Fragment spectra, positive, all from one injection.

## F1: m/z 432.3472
91.0542 4
109.1001 5
110.0739 5
137.0597 100 C8H9O2+
138.0623 11
154.0857 21 C8H12NO2+
429.3209 12
430.3191 9
Best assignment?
Ion formula C27H46NO3+; adduct and structure open. Eluted at 8.7 min.

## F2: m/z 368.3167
81.0703 19 C6H9+
83.0855 18 C6H11+
90.0550 100 C3H8NO2+
93.0699 15 C7H9+
95.0857 32 C7H11+
97.1016 14 C7H13+
107.0849 16 C8H11+
109.1013 19 C8H13+
121.1013 27 C9H13+
123.1168 12 C9H15+
135.1171 30 C10H15+
149.1330 17 C11H17+
261.2572 12 C19H33+
279.2678 18 C19H35O+
What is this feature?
Ion formula C22H42NO3+; adduct and structure open. Class: Carboxylic acids and derivatives. Possibly formed in the source. Eluted at 8.6 min.

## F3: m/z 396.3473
81.0697 6 C6H9+
83.0855 6 C6H11+
93.0699 4 C7H9+
95.0851 11 C7H11+
97.1013 5 C7H13+
107.0861 5 C8H11+
109.1002 6 C8H13+
116.0704 100 C5H10NO2+
117.0743 7
118.0863 70 C5H12NO2+
121.1008 9 C9H13+
135.1171 9 C10H15+
149.1320 3 C11H17+
394.3346 5
What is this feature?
FA 19:1 amide of valine, C24H45NO3, [M+H]+ (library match). Eluted at 9.0 min.

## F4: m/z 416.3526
93.0698 3
103.0542 3
121.0647 100 C8H9O+
122.0679 9
138.0913 14 C8H12NO+
416.3531 14 precursor
Which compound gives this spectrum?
Ion formula C27H46NO2+; adduct and structure open. Class: Phenols. Eluted at 9.0 min.

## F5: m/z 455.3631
130.0645 11 C9H8N+
132.0452 4 C8H6NO+
132.0806 12 C9H10N+
142.0648 3
148.0745 3
159.0913 58 C10H11N2+
160.0755 100 C10H10NO+
161.0789 12
177.1021 37 C10H13N2O+
178.1049 4
437.3530 6 C29H45N2O+
What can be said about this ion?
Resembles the [M+H]+ spectrum of FA 20:1 amide of serotonin (m/z 469.3789); the precursor differs by -CH2. (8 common, 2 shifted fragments) That gives C29H46N2O2 ([M+H]+). Suggests one CH2 fewer (demethylated form or lower homolog). Treat the relationship as a lead only. Eluted at 9.3 min.

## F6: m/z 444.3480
83.0851 3
120.0805 100 C8H10N+
121.0834 11
123.0402 7
130.0629 8
136.0754 5 C8H10NO+
147.0931 4
148.0759 16 C9H10NO+
165.1028 8
166.0867 44 C9H12NO2+
181.0862 7 C10H13O3+
195.0972 4
255.1198 5
398.3488 3
What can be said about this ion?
Ion formula C28H46NO3+; adduct and structure open. Class: Carboxylic acids and derivatives. Eluted at 9.2 min.

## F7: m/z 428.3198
81.0703 4
95.0851 4 C7H11+
102.0551 9 C4H8NO2+
104.0526 58 C4H10NS+
121.1009 4
133.0314 80 C5H9O2S+
134.0342 3
135.1170 4 C10H15+
150.0583 100 C5H12NO2S+
151.0613 6
152.0549 5
334.3113 7 C22H40NO+
380.3167 31 C23H42NO3+
381.3191 8
What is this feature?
Ion C24H46NO3S+, likely [M+H]+ of C24H45NO3S; structure open. Class: Carboxylic acids and derivatives. Eluted at 8.9 min.

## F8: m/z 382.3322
81.0703 4 C6H9+
83.0854 3
86.0600 100 C4H8NO+
87.0442 20 C4H7O2+
87.0627 5
93.0701 3
95.0852 7 C7H11+
97.1007 3
104.0704 29 C4H10NO2+
107.0854 2
109.1017 4 C8H13+
121.1014 6 C9H13+
135.1162 7 C10H15+
149.1325 3
Which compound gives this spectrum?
Ion formula C23H44NO3+; adduct and structure open. Class: Carboxylic acids and derivatives. Eluted at 8.5 min.

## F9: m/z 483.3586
118.0651 2
130.0649 5 C9H8N+
132.0805 6 C9H10N+
144.0805 5 C10H10N+
146.0600 20 C9H8NO+
147.0631 2
159.0918 35 C10H11N2+
160.0946 4
170.0600 3
188.0706 100 C11H10NO2+
189.0738 13
205.0974 12 C11H13N2O2+
437.3519 2
Identity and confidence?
Ion formula C30H47N2O3+; adduct and structure open. Eluted at 8.9 min.

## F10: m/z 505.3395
179.1016 1
181.0744 5 C10H10N2Na+
182.0573 2 C10H9NNaO+
210.0529 4 C11H9NNaO2+
211.0577 1
225.0682 2
227.0797 18 C11H12N2NaO2+
228.0811 3
249.1120 1
431.3510 1
502.3841 4
503.3799 3
505.3408 100 precursor
What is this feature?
Ion C30H46N2NaO3+, likely [M+Na]+ of C30H46N2O3; structure open. Class: Carboxylic acids and derivatives. Another ion of the same compound would help confirm this. Eluted at 8.9 min.

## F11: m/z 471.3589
95.0850 6 C7H11+
106.0659 6 C7H8N+
123.0424 4
130.0652 34 C9H8N+
136.0756 31 C8H10NO+
148.0755 100 C9H10NO+
149.0805 9
158.0597 37 C10H8NO+
176.0697 5 C10H10NO2+
279.2706 11
308.2961 18
309.2982 5
350.3059 16 C22H40NO2+
351.3055 5 C26H39+
Annotation?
Ion formula C29H47N2O3+; adduct and structure open. Eluted at 9.2 min.

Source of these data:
Instrument: maXis
Preparation in this study: Fatty acids chemically coupled to amines; crude mixtures analysed by LC-MS/MS on a Bruker maXis Q-ToF in positive mode, Kinetex polar C18 column, water/acetonitrile with 0.1% formic acid gradient.
Study design: Crude synthetic mixtures of N-acyl amides, made with fatty acids of different chain lengths and unsaturation, were analysed by LC-MS/MS. The spectra serve as reference standards for reverse metabolomics searches of public datasets. There is no biological comparison.
Run type: standard
Material: synthetic N-acyl amide mixture from C19:1 fatty acid
Method: LC-MS/MS positive mode, maXis Q-ToF
Title: Synthetic mixtures of acyl amides
Tags: acyl amides, lipid
Repository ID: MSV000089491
